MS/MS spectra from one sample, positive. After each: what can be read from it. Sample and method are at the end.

Spectrum(spectrum=1, precursor_mz=439.2921, charge="1+", mz_values=[70.0654,86.0965,98.0601,116.0706,126.0549,183.1492,211.1441,229.1548,324.2282,326.2074,439.2916], intensity_values=[100.0,76.6,7.0,34.4,4.6,91.8,93.8,17.9,26.5,7.3,12.7], label=["C4H8N+","C5H12N+","C5H8NO+","C5H10NO2+","C6H8NO2+","C10H19N2O+","C11H19N2O2+","C11H21N2O3+","C17H30N3O3+ loss of C5H9NO2","C16H28N3O4+ loss of C6H11NO","precursor"])
Annotation: Ion C22H39N4O5+, likely [M+H]+ of C22H38N4O5; structure open. RT 4.7 min.
Structure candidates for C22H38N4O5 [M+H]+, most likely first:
  CC(C)CC(N)C(=O)N1CCCC1C(=O)NC(CC(C)C)C(=O)N1CCCC1C(=O)O (in silico), p=0.07
  CCC(C)C(N)C(=O)N1CCCC1C(=O)NC(CC(C)C)C(=O)N1CCCC1C(=O)O (in silico), p=0.04
  CCC(C)C(NC(=O)C1CCCN1C(=O)C(N)CC(C)C)C(=O)N1CCCC1C(=O)O (in silico), p=0.03
  not listed, p=0.86

Spectrum(spectrum=2, precursor_mz=805.3920, charge="1+", mz_values=[70.0655,72.0809,84.0449,84.0809,86.0602,86.0967,98.0599,101.0707,115.0865,120.0810,138.0263,143.0815,147.0768,154.0691,171.0769,226.1185,230.1137,239.7904,251.1215,279.1158,323.1718,551.5673,590.6508], intensity_values=[100.0,10.2,7.3,7.2,7.4,14.5,6.8,8.7,10.0,15.6,6.6,6.8,6.0,6.1,11.0,17.0,10.3,6.4,8.0,7.2,6.2,6.3,6.9], label=["C4H8N+","C4H10N+","C4H6NO+","C5H10N+","C4H8NO+","C5H12N+","C5H8NO+","C4H9N2O+","C5H11N2O+","C8H10N+","","C6H11N2O2+","C5H11N2O3+","C8H12NS+","C7H11N2O3+","C10H16N3O3+","C9H16N3O4+","","","","","",""])
Annotation: Ion C37H57N8O10S+, likely [M+H]+ of C37H56N8O10S; structure open. RT 4.7 min.

Spectrum(spectrum=3, precursor_mz=755.3939, charge="1+", mz_values=[70.0655,86.0965,115.0866,125.0708,167.0815,183.1492,184.1081,195.0765,203.0664,212.1030,229.1548,309.1452,440.2506], intensity_values=[89.6,41.7,3.3,4.1,16.2,3.6,15.0,7.3,3.5,70.1,100.0,3.6,15.0], label=["C4H8N+","C5H12N+","","C6H9N2O+","C8H11N2O2+","","C8H14N3O2+","C9H11N2O3+","","C9H14N3O3+","C11H21N2O3+","",""])
Annotation: Ion C33H55N8O12+, likely [M+H]+ of C33H54N8O12; structure open. RT 4.7 min.
Structure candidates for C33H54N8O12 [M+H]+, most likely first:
  CCC(C)C(NC(=O)C1CCCN1C(=O)C(CC(N)=O)NC(=O)C1CCCN1C(=O)C(NC(=O)C(CC(=O)O)NC(=O)C(N)CO)C(C)CC)C(=O)O (in silico), p=0.10
  not listed, p=0.90

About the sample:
Instrument: Q Exactive
Preparation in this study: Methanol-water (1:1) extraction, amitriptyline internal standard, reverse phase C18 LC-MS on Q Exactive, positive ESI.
Extract: methanol-water (1:1)
Treatment: phloretin
Medium: diluted BHI
Setting: anaerobic
Run type: medium control
Method: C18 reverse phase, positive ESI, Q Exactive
Time: 12 h
Data set: Bacteroides thetaiotaomicron
Keywords: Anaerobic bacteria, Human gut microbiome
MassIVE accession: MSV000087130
